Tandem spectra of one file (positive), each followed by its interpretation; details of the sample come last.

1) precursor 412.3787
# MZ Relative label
412.3784 1000 C25H50NO3+ (precursor)
312.2896 773 C19H38NO2+ (loss of C6H12O)
272.2582 203 C16H34NO2+ (loss of C9H16O)
255.2317 173 C16H31O2+ (loss of C9H19NO)
301.1407 42
356.3156 32 C21H42NO3+ (loss of C4H8)
123.1168 32 C9H15+
Which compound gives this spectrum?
C25H50NO3+; most likely C25H49NO3 as [M+H]+. No structure assigned. Estimated probability 0.89. It comes off at 31.6 min.
Chance of each structure for C25H49NO3 [M+H]+: 0.18 CCCCCCCCCCCCCC(=O)OCCN1C(C)(C)CC(O)CC1(C)C (in silico); 0.82 something else

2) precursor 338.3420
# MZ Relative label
338.3416 1000 C22H44NO+ (precursor)
321.3152 339 C22H41O+ (loss of NH3)
303.3044 314 C22H39+ (loss of H2O + NH3)
97.1013 161 C7H13+
149.1325 123 C11H17+ (loss of C11H27NO)
135.1169 117 C10H15+
111.1169 113 C8H15+
95.0857 111 C7H11+
114.0915 110 C6H12NO+
109.1013 102 C8H13+
128.1071 97 C7H14NO+
121.1012 84 C9H13+
163.1480 76 C12H19+ (loss of C10H25NO)
142.1228 74 C8H16NO+ (loss of C14H28)
123.1170 72 C9H15+
100.0758 64 C5H10NO+
156.1382 59 C9H18NO+ (loss of C13H26)
177.1637 53 C13H21+ (loss of C9H23NO)
111.0807 52 C7H11O+
139.1116 51 C9H15O+ (loss of C13H29N)
170.1539 49 C10H20NO+ (loss of C12H24)
125.0962 47 C8H13O+
125.1325 45 C9H17+
184.1695 44 C11H22NO+ (loss of C11H22)
153.1274 43 C10H17O+ (loss of C12H27N)
240.2326 40 C15H30NO+ (loss of C7H14)
212.2007 40 C13H26NO+ (loss of C9H18)
97.0649 39 C6H9O+
What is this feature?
C22H44NO+; most likely C22H43NO as [M+H]+. No structure assigned. Class: Fatty Acyls. Estimated probability 0.98. It comes off at 35.5 min.

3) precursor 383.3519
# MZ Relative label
109.1012 1000 C8H13+
323.2256 387
341.2355 208
95.0856 168 C7H11+
127.1118 166 C8H15O+
183.1738 80 C12H23O+
365.3138 72
155.1427 71 C10H19O+
123.1168 52 C9H15+
327.0766 50
137.1326 33
111.1173 28
97.1018 27
135.1174 20
211.2064 20
Annotation?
The ion is C24H47O3+. Estimated probability 0.98. It comes off at 27.8 min.

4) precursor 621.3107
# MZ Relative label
621.3093 1000 C33H51O7P2+ (precursor)
509.1845 402 C25H35O7P2+ (loss of C8H16)
433.1535 261 C19H31O7P2+ (loss of C14H20)
279.1141 230 C15H20O3P+
271.2051 225 C19H27O+
453.1218 174 C21H27O7P2+ (loss of C12H24)
223.0512 170 C11H12O3P+
335.1763 127 C19H28O3P+
215.1426 123 C15H19O+
565.2454 58 C29H43O7P2+ (loss of C4H8)
159.0801 42 C11H11O+
213.1632 42 C16H21+
243.1737 41 C17H23O+
147.1166 37 C11H15+
377.0912 32 C15H23O7P2+
193.0408 30
397.0591 22 C17H19O7P2+
295.1096 20 C15H20O4P+
244.9973 19 C5H11O7P2+
241.0627 17 C11H14O4P+
297.1249 17 C15H22O4P+
241.1940 15
231.0772 14
121.1010 14
321.0275 14
239.0466 11
189.1632 11
175.0148 10
Annotation?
C33H51O7P2+; most likely C33H50O7P2 as [M+H]+. No structure assigned. Estimated probability 0.96. It comes off at 34.0 min.
Chance of each structure for C33H50O7P2 [M+H]+: 0.30 CC(C)(C)c1ccc(OP2OCC3(CO2)COP(=O)(Oc2ccc(C(C)(C)C)cc2C(C)(C)C)OC3)c(C(C)(C)C)c1; 0.04 CC(C)(C)c1ccc(OP2(=O)OCC3(CO2)COP(=O)(c2ccc(C(C)(C)C)cc2C(C)(C)C)OC3)c(C(C)(C)C)c1 (in silico); 0.66 something else

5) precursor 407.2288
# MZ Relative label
136.9724 1000 C3H5O2S2+
111.1168 830 C8H15+
182.9778 258 C4H7O4S2+
164.9671 175 C4H5O3S2+
108.9777 98 C2H5OS2+
106.9620 52 C2H3OS2+
295.1030 34
Best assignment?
C20H39O4S2+; most likely C20H38O4S2 as [M+H]+. No structure assigned. Estimated probability 0.97. It comes off at 27.7 min.
Chance of each structure for C20H38O4S2 [M+H]+: 0.14 CCCCC(CC)COC(=O)CSSCC(=O)OCC(CC)CCCC; 0.12 CC(C)CCCCCOC(=O)CSSCC(=O)OCCCCCC(C)C; 0.06 octyl 2-[(2-octoxy-2-oxoethyl)disulfanyl]acetate, CCCCCCCCOC(=O)CSSCC(=O)OCCCCCCCC; 0.68 something else

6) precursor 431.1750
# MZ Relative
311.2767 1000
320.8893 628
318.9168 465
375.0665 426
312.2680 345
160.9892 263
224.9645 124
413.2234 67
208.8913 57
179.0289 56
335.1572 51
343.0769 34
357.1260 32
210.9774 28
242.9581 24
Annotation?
No confident match or formula. It comes off at 25.1 min.

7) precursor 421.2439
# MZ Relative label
136.9725 1000 C3H5O2S2+
111.1168 400 C8H15+
323.2255 311 C16H35O4S+ (loss of C5H6S)
182.9778 234 C4H7O4S2+
125.1324 223 C9H17+
341.2358 179
164.9671 160 C4H5O3S2+
108.9776 87 C2H5OS2+
136.9312 66
155.0107 48
154.9405 38
106.9622 36
95.0854 32
109.1010 29
403.3658 22
263.1131 21
295.1060 21
What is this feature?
C21H41O4S2+; most likely C21H40O4S2 as [M+H]+. No structure assigned. Estimated probability 0.96. It comes off at 30.0 min.

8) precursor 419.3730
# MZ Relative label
131.0702 1000 C6H11O3+
149.0806 880 C6H13O4+
167.0914 487 C6H15O5+
149.0233 484
133.0860 448
115.0754 306 C6H11O2+
119.0702 226 C5H11O3+
101.0598 207 C5H9O2+
93.0547 192 C3H9O3+
111.1169 84 C8H15+
105.0546 76 C4H9O3+
97.1014 72 C7H13+
113.0592 67 C6H9O2+
109.1003 62 C8H13+
401.2723 46
137.1333 45 C10H17+
211.7804 44
113.1329 43 C8H17+
322.3533 42
274.3221 41
140.9257 41
183.8504 37
179.8915 36
Which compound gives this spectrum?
C24H51O5+; most likely C24H50O5 as [M+H]+. No structure assigned. Class: Glycerolipids. Estimated probability 0.92. It comes off at 30.4 min.
Chance of each structure for C24H50O5 [M+H]+: 0.17 CC(C)CCCCCCCCCCCCCCCOCC(O)COCC(O)CO; 0.10 CCCCCCC(C)CCCCCCCCCCOCC(O)COCC(O)CO; 0.08 3-(2-hydroxy-3-octadecoxypropoxy)propane-1,2-diol, CCCCCCCCCCCCCCCCCCOCC(O)COCC(O)CO; 0.65 something else

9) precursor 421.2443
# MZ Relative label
136.9726 1000 C3H5O2S2+
111.1169 394 C8H15+
182.9780 187 C4H7O4S2+
125.1326 175 C9H17+
164.9674 115 C4H5O3S2+
108.9776 95 C2H5OS2+
106.9620 62 C2H3OS2+
155.0107 29
109.1014 26
322.3459 24
139.0152 23
Best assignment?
C21H41O4S2+; most likely C21H40O4S2 as [M+H]+. No structure assigned. Estimated probability 0.97. It comes off at 31.1 min.

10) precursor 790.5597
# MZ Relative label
184.0730 1000 C5H15NO4P+
185.0762 141
133.0849 129
189.0660 81
757.0685 79
485.0123 65
123.9883 65 CH2NO6+
483.2690 62
368.2032 62
224.1311 61
654.4499 61
169.9230 60
What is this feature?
The ion is C42H81NO10P+. Class: Glycerophospholipids. Estimated probability 0.92. It comes off at 28.4 min.

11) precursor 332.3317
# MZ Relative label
332.3309 1000 C23H42N+ (precursor)
119.0855 399 C9H11+
240.2681 106 C16H34N+ (loss of C7H8)
212.2369 96 C14H30N+ (loss of C9H12)
91.0543 65 C7H7+
290.2475 61
248.2011 18
214.2525 13
Which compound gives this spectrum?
The ion is C23H42N+. Class: Benzene and substituted derivatives. Estimated probability 1.00. It comes off at 28.7 min.

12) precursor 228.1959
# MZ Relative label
175.1481 1000 C13H19+ (loss of 2 H2O + NH3)
193.1584 566 C13H21O+ (loss of H2O + NH3)
95.0856 526 C7H11+ (loss of C6H15NO2)
109.1013 521 C8H13+ (loss of C5H13NO2)
228.1956 509 C13H26NO2+ (precursor)
210.1849 503 C13H24NO+ (loss of H2O)
211.1690 236 C13H23O2+ (loss of NH3)
97.1013 182 C7H13+ (loss of C6H13NO2)
133.1011 177 C10H13+ (loss of C3H13NO2)
119.0855 142 C9H11+ (loss of C4H15NO2)
151.1480 141 C11H19+ (loss of C2H7NO2)
147.1167 104 C11H15+ (loss of C2H11NO2)
137.0962 99
149.1324 85 C11H17+ (loss of C2H9NO2)
111.0806 80 C7H11O+ (loss of C6H15NO)
93.0700 73 C7H9+ (loss of C6H17NO2)
135.1167 71 C10H15+ (loss of C3H11NO2)
123.1169 65 C9H15+ (loss of C4H11NO2)
121.1012 56 C9H13+ (loss of C4H13NO2)
97.0650 55 C6H9O+ (loss of C7H17NO)
129.0909 55 C7H13O2+ (loss of C6H13N)
151.1118 52 C10H15O+ (loss of C3H11NO)
123.0805 50 C8H11O+ (loss of C5H15NO)
107.0856 45 C8H11+ (loss of C5H15NO2)
111.1170 42 C8H15+ (loss of C5H11NO2)
141.0909 39
105.0701 39
165.1637 38
What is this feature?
The ion is C13H26NO2+. Estimated probability 1.00. It comes off at 24.4 min.

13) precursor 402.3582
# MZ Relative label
174.1487 1000 C9H20NO2+
269.2473 710 C17H33O2+ (loss of C6H15NO2)
312.2977 263
156.1382 256 C9H18NO+
402.3577 246 C23H48NO4+ (precursor)
313.3007 126
283.2629 124 C18H35O2+ (loss of C5H13NO2)
311.2943 104 C20H39O2+ (loss of C3H9NO2)
98.0965 77 C6H12N+
116.1071 59 C6H14NO+
95.0856 28
384.3492 26
109.1012 20
What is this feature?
C23H48NO4+; most likely C23H47NO4 as [M+H]+. No structure assigned. Estimated probability 0.95. It comes off at 25.0 min.

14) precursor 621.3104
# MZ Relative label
621.3098 1000 C33H51O7P2+ (precursor)
509.1850 352 C25H35O7P2+ (loss of C8H16)
433.1538 271 C19H31O7P2+ (loss of C14H20)
271.2054 253 C19H27O+
279.1143 231 C15H20O3P+
453.1219 156 C21H27O7P2+ (loss of C12H24)
223.0515 148 C11H12O3P+
335.1768 138 C19H28O3P+
215.1428 126 C15H19O+
565.2465 47 C29H43O7P2+ (loss of C4H8)
377.0911 45 C15H23O7P2+
159.0803 42 C11H11O+
213.1636 36 C16H21+
147.1168 35 C11H15+
243.1742 33 C17H23O+
193.0409 33
244.9975 28 C5H11O7P2+
241.1951 19 C18H25+
397.0580 19
295.1084 18 C15H20O4P+
241.0625 18 C11H14O4P+
231.0779 18 C10H16O4P+
321.0283 16 C11H15O7P2+
297.1237 16 C15H22O4P+
121.1014 13
189.1628 12
197.1319 11
239.0467 11
Best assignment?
C33H51O7P2+; most likely C33H50O7P2 as [M+H]+. No structure assigned. Estimated probability 0.96. It comes off at 35.1 min.
Chance of each structure for C33H50O7P2 [M+H]+: 0.30 CC(C)(C)c1ccc(OP2OCC3(CO2)COP(=O)(Oc2ccc(C(C)(C)C)cc2C(C)(C)C)OC3)c(C(C)(C)C)c1; 0.04 CC(C)(C)c1ccc(OP2(=O)OCC3(CO2)COP(=O)(c2ccc(C(C)(C)C)cc2C(C)(C)C)OC3)c(C(C)(C)C)c1 (in silico); 0.66 something else

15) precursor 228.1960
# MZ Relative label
175.1480 1000 C13H19+ (loss of 2 H2O + NH3)
193.1585 579 C13H21O+ (loss of H2O + NH3)
228.1956 523 C13H26NO2+ (precursor)
95.0857 513 C7H11+ (loss of C6H15NO2)
210.1849 511 C13H24NO+ (loss of H2O)
109.1013 497 C8H13+ (loss of C5H13NO2)
211.1689 265 C13H23O2+ (loss of NH3)
97.1013 202 C7H13+ (loss of C6H13NO2)
133.1011 188 C10H13+ (loss of C3H13NO2)
151.1480 148 C11H19+ (loss of C2H7NO2)
119.0856 134 C9H11+ (loss of C4H15NO2)
147.1167 118 C11H15+ (loss of C2H11NO2)
137.0961 102
111.0806 87 C7H11O+ (loss of C6H15NO)
135.1168 81 C10H15+ (loss of C3H11NO2)
123.1168 81 C9H15+ (loss of C4H11NO2)
149.1324 80 C11H17+ (loss of C2H9NO2)
93.0700 66 C7H9+ (loss of C6H17NO2)
107.0855 58 C8H11+ (loss of C5H15NO2)
123.0805 55 C8H11O+ (loss of C5H15NO)
151.1117 55 C10H15O+ (loss of C3H11NO)
97.0649 55 C6H9O+ (loss of C7H17NO)
111.1169 53 C8H15+ (loss of C5H11NO2)
121.1012 52 C9H13+ (loss of C4H13NO2)
129.0910 44 C7H13O2+ (loss of C6H13N)
165.1637 42 C12H21+ (loss of CH5NO2)
115.0754 42 C6H11O2+ (loss of C7H15N)
125.0961 39
Identity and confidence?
The ion is C13H26NO2+. Estimated probability 1.00. It comes off at 25.7 min.

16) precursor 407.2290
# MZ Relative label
136.9725 1000 C3H5O2S2+
111.1168 874 C8H15+
182.9778 310 C4H7O4S2+
164.9672 179 C4H5O3S2+
108.9777 73 C2H5OS2+
295.1026 61 C12H23O4S2+ (loss of C8H16)
249.0973 41 C11H21O2S2+ (loss of C9H18O2)
106.9620 37
407.2325 36 C20H39O4S2+ (precursor)
Annotation?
C20H39O4S2+; most likely C20H38O4S2 as [M+H]+. No structure assigned. Estimated probability 0.97. It comes off at 26.7 min.
Chance of each structure for C20H38O4S2 [M+H]+: 0.14 CCCCC(CC)COC(=O)CSSCC(=O)OCC(CC)CCCC; 0.12 CC(C)CCCCCOC(=O)CSSCC(=O)OCCCCCC(C)C; 0.06 octyl 2-[(2-octoxy-2-oxoethyl)disulfanyl]acetate, CCCCCCCCOC(=O)CSSCC(=O)OCCCCCCCC; 0.68 something else

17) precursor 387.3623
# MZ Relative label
387.3616 1000 C27H47O+ (precursor)
287.2730 134 C21H35+ (loss of C6H12O)
109.1012 103 C8H13+
95.0856 95 C7H11+
275.2369 85 C19H31O+ (loss of C8H16)
149.1323 80 C11H17+
121.1010 79 C9H13+
369.3506 69 C27H45+ (loss of H2O)
233.2260 68 C17H29+ (loss of C10H18O)
135.1167 66 C10H15+
107.0854 61 C8H11+
259.2416 61 C19H31+ (loss of C8H16O)
175.1479 61 C13H19+
123.1168 59 C9H15+
301.2887 58 C22H37+ (loss of C5H10O)
163.1478 52 C12H19+
219.2100 49 C16H27+ (loss of C11H20O)
233.1894 47 C16H25O+ (loss of C11H22)
161.1322 47 C12H17+
147.1167 46 C11H15+
137.1326 43 C10H17+
179.1426 41 C12H19O+
97.0649 39 C6H9O+
111.1167 36 C8H15+
193.1574 33
247.2421 32 C18H31+ (loss of C9H16O)
205.1946 31 C15H25+ (loss of C12H22O)
207.2110 31 C15H27+ (loss of C12H20O)
Annotation?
C27H47O+; most likely C27H46O as [M+H]+. No structure assigned. Estimated probability 0.87. It comes off at 32.6 min.
Chance of each structure for C27H46O [M+H]+: 0.11 CC(C)CCCC(C)C1CCC2C3CCC4CC(O)CCC4(C)C3=CCC12C; 0.89 something else

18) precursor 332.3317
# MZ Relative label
332.3310 1000 C23H42N+ (precursor)
119.0855 814 C9H11+
240.2682 328 C16H34N+ (loss of C7H8)
91.0543 242 C7H7+
212.2370 142 C14H30N+ (loss of C9H12)
290.2477 55
248.2007 41
214.2524 21
What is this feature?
Ion formula probably C23H42N+. Estimated probability 0.79. It comes off at 25.3 min.

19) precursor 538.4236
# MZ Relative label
104.1070 1000 C5H14NO+
538.4230 404 C28H61NO6P+ (precursor)
184.0730 158 C5H15NO4P+
270.1023 41
269.0994 37
124.9998 31
299.0614 30
520.1837 25
301.0578 25
417.0354 24
149.0445 23
167.9796 23
419.8520 22
283.0475 22
478.8630 22
Annotation?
The ion is C28H61NO6P+. Estimated probability 1.00. It comes off at 31.3 min.

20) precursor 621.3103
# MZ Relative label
621.3094 1000 C33H51O7P2+ (precursor)
509.1845 173 C25H35O7P2+ (loss of C8H16)
433.1537 139 C19H31O7P2+ (loss of C14H20)
271.2052 107 C19H27O+
279.1143 85 C15H20O3P+
117.0100 85
453.1220 82 C21H27O7P2+ (loss of C12H24)
377.0909 80 C15H23O7P2+
565.2470 79 C29H43O7P2+ (loss of C4H8)
335.1771 67 C19H28O3P+
223.0515 61 C11H12O3P+
215.1425 50 C15H19O+
535.2361 34 C28H41O6P2+ (loss of C5H10O)
321.0285 31 C11H15O7P2+
147.1166 26 C11H15+
363.1715 25 C20H28O4P+
159.0805 23 C11H11O+
243.1740 20 C17H23O+
591.2983 17 C32H49O6P2+ (loss of CH2O)
479.1740 17 C24H33O6P2+ (loss of C9H18O)
193.0416 15
213.1634 14 C16H21+
244.9963 11 C5H11O7P2+
397.0580 10
307.1100 10 C16H20O4P+
241.1940 10 C18H25+
241.0622 9 C11H14O4P+
189.1635 8 C14H21+
Which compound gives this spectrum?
C33H51O7P2+; most likely C33H50O7P2 as [M+H]+. No structure assigned. Estimated probability 0.94. It comes off at 36.2 min.
Chance of each structure for C33H50O7P2 [M+H]+: 0.30 CC(C)(C)c1ccc(OP2OCC3(CO2)COP(=O)(Oc2ccc(C(C)(C)C)cc2C(C)(C)C)OC3)c(C(C)(C)C)c1; 0.04 CC(C)(C)c1ccc(OP2(=O)OCC3(CO2)COP(=O)(c2ccc(C(C)(C)C)cc2C(C)(C)C)OC3)c(C(C)(C)C)c1 (in silico); 0.66 something else

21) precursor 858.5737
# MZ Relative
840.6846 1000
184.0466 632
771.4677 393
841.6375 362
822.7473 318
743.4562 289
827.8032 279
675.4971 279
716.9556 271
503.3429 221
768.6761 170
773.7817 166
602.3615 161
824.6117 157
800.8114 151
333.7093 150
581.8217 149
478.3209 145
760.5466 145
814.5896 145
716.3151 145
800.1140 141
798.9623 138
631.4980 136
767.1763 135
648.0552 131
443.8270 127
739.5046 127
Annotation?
Unassigned. It comes off at 36.5 min.

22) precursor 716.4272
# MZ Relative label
171.1377 1000 C10H19O2+
511.0890 669
184.0729 551 C5H15NO4P+
510.0936 338
191.1423 301 C13H19O+
509.0906 261
529.0984 224
528.1038 114
151.0749 106 C9H11O2+
495.0579 90
527.1012 90
207.1374 87 C13H19O2+
716.4295 77 C40H63NO8P+ (precursor)
133.0854 76
494.0589 55
291.2314 46 C19H31O2+
135.0800 40
165.0919 37
247.2022 34
493.0562 32
660.3487 32
312.6851 26
330.9568 26
374.9934 25
Best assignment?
[M+H]+ of PC 32:9, C40H62NO8P (rule-based lipid annotation). Sum composition; the individual chains are not resolved. It comes off at 26.3 min.

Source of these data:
Organism: Homo sapiens
MS platform: LTQ Orbitrap Velos
Preparation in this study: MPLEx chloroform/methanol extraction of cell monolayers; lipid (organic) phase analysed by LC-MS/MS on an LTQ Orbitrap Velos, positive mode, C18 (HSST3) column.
Treatment: pandemic H1N1 influenza virus (Cal04)
Time: 0 h
Method: lipidomics LC-MS/MS, positive mode, C18 column, LTQ Orbitrap Velos
Material: cultured lung cells, lipid extract
Extract: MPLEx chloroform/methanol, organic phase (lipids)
Strain: Calu-3
Dataset: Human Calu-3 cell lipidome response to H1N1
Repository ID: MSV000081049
